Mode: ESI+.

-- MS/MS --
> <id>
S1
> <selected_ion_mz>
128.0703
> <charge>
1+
55.0544 [12] (C4H7+ (loss of C2H3NO2))
57.0449 [6]
82.0649 [100] (C5H8N+ (loss of CH2O2))
86.0598 [5] (C4H8NO+ (loss of C2H2O))
100.0754 [10] (C5H10NO+ (loss of CO))
110.0597 [13] (C6H8NO+ (loss of H2O))
128.0702 [70] (C6H10NO2+ precursor)
Annotation: Composition C6H10NO2+; not identified further. RT 53 s.

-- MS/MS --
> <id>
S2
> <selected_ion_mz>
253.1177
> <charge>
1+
60.0445 [65] (C2H6NO+)
72.0807 [12] (C4H10N+)
84.0806 [21] (C5H10N+)
86.0962 [12] (C5H12N+)
120.0805 [100] (C8H10N+)
137.0455 [15]
162.0547 [14]
166.0858 [64] (C9H12NO2+ (loss of C3H5NO2))
207.1124 [18] (C11H15N2O2+ (loss of CH2O2))
253.1183 [28] (C12H17N2O4+ precursor)
Annotation: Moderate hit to Ser-phe, NC(CO)C(=O)NC(Cc1ccccc1)C(=O)O; C12H16N2O4 as [M+H]+. The formula is firmer than the structure. RT 54 s.

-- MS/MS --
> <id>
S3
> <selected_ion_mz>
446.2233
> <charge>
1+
70.0651 [23] (C4H8N+)
72.0807 [75] (C4H10N+)
74.0599 [10] (C3H8NO+)
84.0442 [29] (C4H6NO+)
84.0806 [38] (C5H10N+)
86.0962 [100] (C5H12N+)
101.0708 [10] (C4H9N2O+)
102.0547 [11] (C4H8NO2+)
129.1019 [28] (C6H13N2O+)
147.1125 [10] (C6H15N2O2+)
Annotation: Likely formula C18H31N5O8 ([M+H]+, ion C18H32N5O8+). RT 54 s.

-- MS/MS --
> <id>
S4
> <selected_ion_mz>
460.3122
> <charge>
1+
70.0650 [13] (C4H8N+)
72.0807 [74] (C4H10N+)
84.0442 [22] (C4H6NO+)
84.0806 [55] (C5H10N+)
86.0962 [100] (C5H12N+)
129.1019 [32] (C6H13N2O+)
130.0860 [25] (C6H12NO2+)
147.1124 [26] (C6H15N2O2+)
173.1280 [13] (C8H17N2O2+)
460.3141 [77] (C21H42N5O6+ precursor)
Annotation: Likely formula C21H41N5O6 ([M+H]+, ion C21H42N5O6+). Class: Polypeptides. RT 55 s.

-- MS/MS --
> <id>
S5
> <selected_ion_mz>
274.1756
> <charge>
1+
72.0807 [56] (C4H10N+)
84.0806 [32] (C5H10N+)
86.0962 [100] (C5H12N+)
115.0863 [27] (C5H11N2O+)
129.1019 [30] (C6H13N2O+)
132.1016 [16] (C6H14NO2+)
143.0812 [20] (C6H11N2O2+)
157.1332 [25] (C8H17N2O+)
161.0915 [11] (C6H13N2O3+)
185.1280 [17] (C9H17N2O2+ (loss of C3H7NO2))
Annotation: Likely formula C12H23N3O4 ([M+H]+, ion C12H24N3O4+). RT 55 s.
Possible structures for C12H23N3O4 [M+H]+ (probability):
- Ala-Ala-Ile, CCC(C)C(NC(=O)C(C)NC(=O)C(C)N)C(=O)O, p=0.12
- Gly-Val-Val, CC(C)C(NC(=O)C(NC(=O)CN)C(C)C)C(=O)O, p=0.12
- none of these, p=0.76

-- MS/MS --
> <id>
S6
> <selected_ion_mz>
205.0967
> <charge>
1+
118.0648 [35] (C8H8N+ (loss of C3H5NO2))
132.0805 [10] (C9H10N+ (loss of C2H3NO2))
142.0647 [4] (C10H8N+ (loss of CH5NO2))
143.0726 [5]
144.0805 [19] (C10H10N+ (loss of CH3NO2))
146.0596 [87] (C9H8NO+ (loss of C2H5NO))
159.0913 [10] (C10H11N2+ tryptophan immonium)
170.0596 [8] (C11H8NO+ (loss of H2O + NH3))
188.0702 [100] (C11H10NO2+ (loss of NH3))
Annotation: Level 2: Tryptophan | C11H12N2O2 | [M+H]+ | NC(Cc1c[nH]c2ccccc12)C(=O)O. Compound class: Organoheterocyclic compounds > Indoles and derivatives. RT 56 s.

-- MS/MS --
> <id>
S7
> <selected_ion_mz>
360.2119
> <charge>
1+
72.0806 [52] (C4H10N+)
84.0442 [5] (C4H6NO+)
84.0806 [12] (C5H10N+)
86.0962 [100] (C5H12N+)
129.1018 [7] (C6H13N2O+)
148.0601 [10] (C5H10NO4+)
185.1644 [38] (C10H21N2O+)
199.1799 [7] (C11H23N2O+)
213.1592 [28] (C11H21N2O2+)
287.9975 [18]
Annotation: Likely formula C16H29N3O6 ([M+H]+, ion C16H30N3O6+). Class: Polypeptides. RT 57 s.
Possible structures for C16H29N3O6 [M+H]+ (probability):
- Ile-Val-Glu, CCC(C)C(N)C(=O)NC(C(=O)NC(CCC(=O)O)C(=O)O)C(C)C, p=0.48
- Leu-Val-Glu, CC(C)CC(N)C(=O)NC(C(=O)NC(CCC(=O)O)C(=O)O)C(C)C, p=0.06
- Val-Ile-Glu, CCC(C)C(NC(=O)C(N)C(C)C)C(=O)NC(CCC(=O)O)C(=O)O, p=0.04
- none of these, p=0.42

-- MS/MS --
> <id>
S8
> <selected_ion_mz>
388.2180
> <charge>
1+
70.0651 [42] (C4H8N+)
72.0807 [39] (C4H10N+)
83.0602 [30] (C4H7N2+)
84.0443 [87] (C4H6NO+)
84.0806 [51] (C5H10N+)
86.0962 [100] (C5H12N+)
129.0655 [29] (C5H9N2O2+)
129.1019 [20] (C6H13N2O+)
240.0971 [25] (C10H14N3O4+)
370.2074 [32] (C16H28N5O5+ (loss of H2O))
Annotation: Best ion formula, uncertain: C16H30N5O6+. RT 57 s.

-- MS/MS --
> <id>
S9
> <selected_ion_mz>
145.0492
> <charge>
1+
53.0389 [8] (C4H5+ (loss of C2H4O4))
55.0181 [5] (C3H3O+ (loss of C3H6O3))
57.0336 [4] (C3H5O+ (loss of C3H4O3))
71.0490 [35] (C4H7O+ (loss of C2H2O3))
81.0334 [10] (C5H5O+ (loss of CH2O2 + H2O))
85.0282 [8] (C4H5O2+ (loss of C2H4O2))
99.0438 [100] (C5H7O2+ (loss of CH2O2))
127.0386 [20] (C6H7O3+ (loss of H2O))
145.0493 [16] (C6H9O4+ precursor)
Annotation: Composition C6H9O4+; not identified further. RT 59 s.

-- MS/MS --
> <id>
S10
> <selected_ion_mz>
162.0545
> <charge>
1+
84.0442 [2]
84.9594 [1]
89.0382 [1] (C7H5+ (loss of C2H3NO2))
106.0649 [1] (C7H8N+ (loss of C2O2))
107.0488 [1] (C7H7O+ (loss of C2HNO))
116.0491 [16] (C8H6N+ (loss of CH2O2))
116.0704 [1]
134.0597 [15] (C8H8NO+ (loss of CO))
144.0440 [16] (C9H6NO+ (loss of H2O))
162.0545 [100] (C9H8NO2+ precursor)
Annotation: Composition C9H8NO2+; not identified further. Class: Quinolines and derivatives. May be an in-source fragment. RT 61 s.

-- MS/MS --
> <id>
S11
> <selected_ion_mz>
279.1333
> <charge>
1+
70.0651 [41] (C4H8N+ pyrrolinium (proline/pyrrolidine immonium))
91.0540 [23] (C7H7+ benzyl/tropylium)
114.0548 [4] (C5H8NO2+)
116.0703 [92] (C5H10NO2+)
119.0489 [18] (C8H7O+)
136.0754 [100] (C8H10NO+ tyrosine immonium)
149.0229 [7] (C8H5O3+)
262.1070 [4] (C14H16NO4+ (loss of NH3))
279.1326 [28] (C14H19N2O4+ precursor)
Annotation: [M+H]+, C14H18N2O4, NC(Cc1ccc(O)cc1)C(=O)N1CCCC1C(=O)O, tyrosyl-proline [level 2] Isomers are not excluded. RT 61 s.

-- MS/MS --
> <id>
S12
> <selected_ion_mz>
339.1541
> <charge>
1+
70.0651 [10] (C4H8N+)
72.0807 [12] (C4H10N+)
84.0807 [12] (C5H10N+)
86.0962 [100] (C5H12N+)
120.0804 [8] (C8H10N+)
129.1020 [6] (C6H13N2O+)
132.1017 [66] (C6H14NO2+)
162.0546 [43] (C9H8NO2+)
208.0598 [19] (C10H10NO4+)
226.0792 [8]
Annotation: Best ion formula, uncertain: C16H23N2O6+. Class: Carboxylic acids and derivatives. RT 61 s.

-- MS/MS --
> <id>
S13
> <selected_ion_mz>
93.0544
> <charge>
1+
53.0388 [7]
57.0337 [100] (C3H5O+ (loss of 2 H2O))
60.9577 [4]
75.0440 [7] (C3H7O2+ (loss of H2O))
91.0540 [15]
Annotation: Likely formula C3H8O3 ([M+H]+, ion C3H9O3+). Class: Organooxygen compounds. RT 62 s.
Possible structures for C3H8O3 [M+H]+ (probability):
- Glycerol, OCC(O)CO, p=0.62
- none of these, p=0.38

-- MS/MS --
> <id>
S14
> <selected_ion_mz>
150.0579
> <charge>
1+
56.0497 [100] (C3H6N+ (loss of C2H6O2S))
61.0107 [50] (C2H5S+ (loss of C3H7NO2))
74.0235 [5] (C2H4NO2+ (loss of C3H8S))
74.0599 [6] (C3H8NO+ (loss of C2H4OS))
87.0261 [12] (C4H7S+ (loss of CH5NO2))
102.0547 [25] (C4H8NO2+ (loss of CH4S))
104.0526 [74] (C4H10NS+ (loss of CH2O2))
122.0190 [6]
133.0315 [56] (C5H9O2S+ (loss of NH3))
150.0567 [14] (C5H12NO2S+ precursor)
Annotation: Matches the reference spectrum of Methionine. Formula C5H11NO2S, ion [M+H]+, structure CSCCC(N)C(=O)O. Class: Organic acids and derivatives > Carboxylic acids and derivatives. RT 63 s.

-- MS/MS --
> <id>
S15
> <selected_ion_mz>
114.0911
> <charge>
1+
68.0494 [12] (C4H6N+ (loss of C2H6O))
69.0698 [7] (C5H9+ (loss of CH3NO))
72.9370 [7]
79.0541 [10] (C6H7+ (loss of H2O + NH3))
86.0598 [2] (C4H8NO+ (loss of C2H4))
86.0710 [2]
90.9474 [2]
96.0805 [8] (C6H10N+ (loss of H2O))
97.0645 [2] (C6H9O+ (loss of NH3))
114.0910 [100] (C6H12NO+ precursor)
Annotation: Composition C6H12NO+; not identified further. RT 64 s.

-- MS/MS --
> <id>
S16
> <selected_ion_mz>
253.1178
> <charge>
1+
70.0651 [50] (C4H8N+)
72.0806 [56] (C4H10N+)
84.0806 [100] (C5H10N+)
86.0962 [58] (C5H12N+)
120.0805 [53] (C8H10N+)
136.0755 [50] (C8H10NO+)
137.0454 [42]
148.1117 [51] (C10H14N+)
162.0545 [62] (C9H8NO2+ (loss of C3H9NO2))
253.1178 [35] (C12H17N2O4+ precursor)
Annotation: Likely formula C12H16N2O4 ([M+H]+, ion C12H17N2O4+). RT 65 s.
Possible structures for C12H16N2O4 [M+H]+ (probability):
- CC(N)C(=O)NC(Cc1ccc(O)cc1)C(=O)O, p=0.10
- none of these, p=0.90

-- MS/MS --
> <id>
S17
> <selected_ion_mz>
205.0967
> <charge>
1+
118.0648 [35] (C8H8N+ (loss of C3H5NO2))
132.0805 [10] (C9H10N+ (loss of C2H3NO2))
143.0727 [5]
144.0805 [19] (C10H10N+ (loss of CH3NO2))
146.0597 [87] (C9H8NO+ (loss of C2H5NO))
159.0913 [10] (C10H11N2+ tryptophan immonium)
170.0596 [7] (C11H8NO+ (loss of H2O + NH3))
188.0702 [100] (C11H10NO2+ (loss of NH3))
Annotation: Putatively Tryptophan (C11H12N2O2, [M+H]+): NC(Cc1c[nH]c2ccccc12)C(=O)O A positional isomer or stereoisomer could give the same spectrum. Compound class: Indoles and derivatives. RT 67 s.

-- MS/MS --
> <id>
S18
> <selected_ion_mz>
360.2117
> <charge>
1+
72.0807 [49] (C4H10N+)
84.0442 [5] (C4H6NO+)
84.0806 [6] (C5H10N+)
86.0962 [100] (C5H12N+)
148.0600 [11] (C5H10NO4+)
185.1644 [37] (C10H21N2O+)
199.1801 [7] (C11H23N2O+)
213.1592 [30] (C11H21N2O2+)
247.1280 [7] (C10H19N2O5+)
287.9975 [21]
Annotation: Likely formula C16H29N3O6 ([M+H]+, ion C16H30N3O6+). Class: Polypeptides. RT 67 s.
Possible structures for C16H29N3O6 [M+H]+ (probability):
- Ile-Val-Glu, CCC(C)C(N)C(=O)NC(C(=O)NC(CCC(=O)O)C(=O)O)C(C)C, p=0.48
- Leu-Val-Glu, CC(C)CC(N)C(=O)NC(C(=O)NC(CCC(=O)O)C(=O)O)C(C)C, p=0.06
- Val-Ile-Glu, CCC(C)C(NC(=O)C(N)C(C)C)C(=O)NC(CCC(=O)O)C(=O)O, p=0.04
- none of these, p=0.42

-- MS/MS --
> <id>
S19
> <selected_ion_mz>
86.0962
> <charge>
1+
53.0024 [3]
56.0497 [1] (C3H6N+ (loss of C2H6))
57.0575 [4]
58.0654 [3] (C3H8N+ (loss of C2H4))
68.0494 [1]
69.0335 [3]
69.0698 [16] (C5H9+ (loss of NH3))
86.0962 [100] (C5H12N+ precursor)
Annotation: Composition C5H12N+; not identified further. May be an in-source fragment. RT 71 s.

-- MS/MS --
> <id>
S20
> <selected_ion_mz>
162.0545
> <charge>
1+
84.0442 [2]
84.9594 [1]
89.0382 [1] (C7H5+ (loss of C2H3NO2))
91.0540 [1] (C7H7+ (loss of C2HNO2))
106.0648 [2] (C7H8N+ (loss of C2O2))
107.0488 [1] (C7H7O+ (loss of C2HNO))
116.0491 [16] (C8H6N+ (loss of CH2O2))
134.0597 [15] (C8H8NO+ (loss of CO))
144.0441 [15] (C9H6NO+ (loss of H2O))
162.0545 [100] (C9H8NO2+ precursor)
Annotation: Composition C9H8NO2+; not identified further. RT 72 s.

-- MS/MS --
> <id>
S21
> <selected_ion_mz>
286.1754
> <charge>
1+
70.0651 [100] (C4H8N+)
72.0807 [19] (C4H10N+)
84.0806 [13] (C5H10N+)
86.0962 [29] (C5H12N+)
116.0703 [26] (C5H10NO2+)
127.0863 [23] (C6H11N2O+)
143.1175 [9] (C7H15N2O+)
155.0811 [14] (C7H11N2O2+)
173.0916 [16] (C7H13N2O3+)
286.1771 [15] (C13H24N3O4+ precursor)
Annotation: Likely formula C13H23N3O4 ([M+H]+, ion C13H24N3O4+). RT 72 s.
Possible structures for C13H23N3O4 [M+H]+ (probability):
- Gly-Pro-Ile, CCC(C)C(NC(=O)C1CCCN1C(=O)CN)C(=O)O, p=0.15
- Gly-Pro-Leu, CC(C)CC(NC(=O)C1CCCN1C(=O)CN)C(=O)O, p=0.10
- none of these, p=0.75

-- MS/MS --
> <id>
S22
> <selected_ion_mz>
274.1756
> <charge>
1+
72.0807 [100] (C4H10N+)
84.0806 [33] (C5H10N+)
86.0962 [99] (C5H12N+)
115.0863 [51] (C5H11N2O+)
129.1019 [83] (C6H13N2O+)
132.1017 [32] (C6H14NO2+)
143.0812 [39] (C6H11N2O2+)
157.0968 [24] (C7H13N2O2+)
157.1331 [19] (C8H17N2O+)
203.1386 [14] (C9H19N2O3+ (loss of C3H5NO))
Annotation: Likely formula C12H23N3O4 ([M+H]+, ion C12H24N3O4+). RT 76 s.
Possible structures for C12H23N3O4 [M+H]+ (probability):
- Ala-Ala-Ile, CCC(C)C(NC(=O)C(C)NC(=O)C(C)N)C(=O)O, p=0.12
- Gly-Val-Val, CC(C)C(NC(=O)C(NC(=O)CN)C(C)C)C(=O)O, p=0.12
- none of these, p=0.76

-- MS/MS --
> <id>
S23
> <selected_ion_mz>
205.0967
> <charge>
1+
118.0648 [33] (C8H8N+ (loss of C3H5NO2))
120.0805 [5]
132.0804 [9] (C9H10N+ (loss of C2H3NO2))
143.0726 [5]
144.0804 [18] (C10H10N+ (loss of CH3NO2))
146.0597 [88] (C9H8NO+ (loss of C2H5NO))
159.0913 [10] (C10H11N2+ tryptophan immonium)
170.0596 [6] (C11H8NO+ (loss of H2O + NH3))
188.0702 [100] (C11H10NO2+ (loss of NH3))
Annotation: Putatively Tryptophan (C11H12N2O2, [M+H]+): NC(Cc1c[nH]c2ccccc12)C(=O)O. RT 77 s.

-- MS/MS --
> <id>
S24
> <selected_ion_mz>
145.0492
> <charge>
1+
53.0388 [9] (C4H5+ (loss of C2H4O4))
55.0180 [4] (C3H3O+ (loss of C3H6O3))
57.0337 [6] (C3H5O+ (loss of C3H4O3))
71.0490 [32] (C4H7O+ (loss of C2H2O3))
81.0333 [10] (C5H5O+ (loss of CH2O2 + H2O))
85.0282 [7] (C4H5O2+ (loss of C2H4O2))
99.0438 [100] (C5H7O2+ (loss of CH2O2))
121.9658 [9]
127.0386 [21] (C6H7O3+ (loss of H2O))
145.0491 [16] (C6H9O4+ precursor)
Annotation: Composition C6H9O4+; not identified further. RT 78 s.

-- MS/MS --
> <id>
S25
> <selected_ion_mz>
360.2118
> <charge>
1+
72.0807 [51] (C4H10N+)
84.0806 [8] (C5H10N+)
86.0962 [100] (C5H12N+)
148.0601 [10] (C5H10NO4+)
185.1645 [31] (C10H21N2O+)
199.1800 [13] (C11H23N2O+)
213.1593 [23] (C11H21N2O2+)
227.1749 [7] (C12H23N2O2+)
261.1439 [6] (C11H21N2O5+ (loss of C5H9NO))
287.9977 [25]
Annotation: Likely formula C16H29N3O6 ([M+H]+, ion C16H30N3O6+). Class: Polypeptides. RT 78 s.
Possible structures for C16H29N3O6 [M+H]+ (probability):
- Ile-Val-Glu, CCC(C)C(N)C(=O)NC(C(=O)NC(CCC(=O)O)C(=O)O)C(C)C, p=0.48
- Leu-Val-Glu, CC(C)CC(N)C(=O)NC(C(=O)NC(CCC(=O)O)C(=O)O)C(C)C, p=0.06
- Val-Ile-Glu, CCC(C)C(NC(=O)C(N)C(C)C)C(=O)NC(CCC(=O)O)C(=O)O, p=0.04
- none of these, p=0.42

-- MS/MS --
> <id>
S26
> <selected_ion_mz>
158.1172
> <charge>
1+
56.0497 [27] (C3H6N+)
70.0651 [39] (C4H8N+ (loss of C4H8O2))
78.9969 [33]
84.0806 [27] (C5H10N+ (loss of C3H6O2))
97.0074 [49]
106.9917 [74]
112.0754 [97] (C6H10NO+ (loss of C2H6O))
112.1118 [100] (C7H14N+ (loss of CH2O2))
125.0023 [58]
158.1170 [68] (C8H16NO2+ precursor)
Annotation: Composition C8H16NO2+; not identified further. RT 79 s.

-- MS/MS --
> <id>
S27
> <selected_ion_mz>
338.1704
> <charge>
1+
72.0807 [90] (C4H10N+)
84.0806 [39] (C5H10N+)
86.0962 [44] (C5H12N+)
120.0805 [100] (C8H10N+)
129.1019 [60] (C6H13N2O+)
136.0754 [29] (C8H10NO+)
182.0808 [25] (C9H12NO3+)
191.1174 [24] (C11H15N2O+)
264.0173 [61]
282.0279 [30]
Annotation: Likely formula C16H23N3O5 ([M+H]+, ion C16H24N3O5+). RT 81 s.
Possible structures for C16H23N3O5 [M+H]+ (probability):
- Val-Gly-Tyr, CC(C)C(N)C(=O)NCC(=O)NC(Cc1ccc(O)cc1)C(=O)O, p=0.47
- Gly-Val-Tyr, CC(C)C(NC(=O)CN)C(=O)NC(Cc1ccc(O)cc1)C(=O)O, p=0.07
- none of these, p=0.46

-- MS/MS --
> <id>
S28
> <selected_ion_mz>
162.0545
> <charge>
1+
84.0442 [2]
84.9594 [1]
89.0381 [1] (C7H5+ (loss of C2H3NO2))
106.0649 [2] (C7H8N+ (loss of C2O2))
107.0488 [1] (C7H7O+ (loss of C2HNO))
116.0491 [15] (C8H6N+ (loss of CH2O2))
134.0597 [15] (C8H8NO+ (loss of CO))
144.0440 [15] (C9H6NO+ (loss of H2O))
145.0838 [2]
162.0544 [100] (C9H8NO2+ precursor)
Annotation: Composition C9H8NO2+; not identified further. Class: Quinolines and derivatives. RT 82 s.

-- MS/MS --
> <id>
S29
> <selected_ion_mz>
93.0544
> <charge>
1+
53.0389 [8]
57.0337 [100] (C3H5O+ (loss of 2 H2O))
60.9577 [7]
75.0438 [7] (C3H7O2+ (loss of H2O))
91.0540 [16]
Annotation: Likely formula C3H8O3 ([M+H]+, ion C3H9O3+). Class: Organooxygen compounds. RT 83 s.
Possible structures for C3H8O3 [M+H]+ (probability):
- Glycerol, OCC(O)CO, p=0.62
- none of these, p=0.38

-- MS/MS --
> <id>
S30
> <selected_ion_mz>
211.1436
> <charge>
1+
70.0650 [61] (C4H8N+)
84.0806 [17] (C5H10N+)
86.0962 [45] (C5H12N+)
98.0598 [22] (C5H8NO+)
114.0910 [9] (C6H12NO+ (loss of C5H7NO))
138.1274 [9] (C9H16N+ (loss of C2H3NO2))
163.0580 [18]
165.0629 [19]
183.1489 [10] (C10H19N2O+ (loss of CO))
211.1436 [100] (C11H19N2O2+ precursor)
Annotation: Likely formula C11H18N2O2 ([M+H]+, ion C11H19N2O2+). Class: Carboxylic acids and derivatives. RT 85 s.
Possible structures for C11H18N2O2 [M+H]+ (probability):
- Cyclo(proline-leucine), CC(C)CC1NC(=O)C2CCCN2C1=O, p=0.48
- none of these, p=0.52

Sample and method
Organism: Mus musculus
Acquired on: Q Exactive
Sample: method: C8 reverse phase, positive ESI, Q Exactive Plus, ddMS2; material: stomach tissue
Study: Mice GIMap Stomach Positive
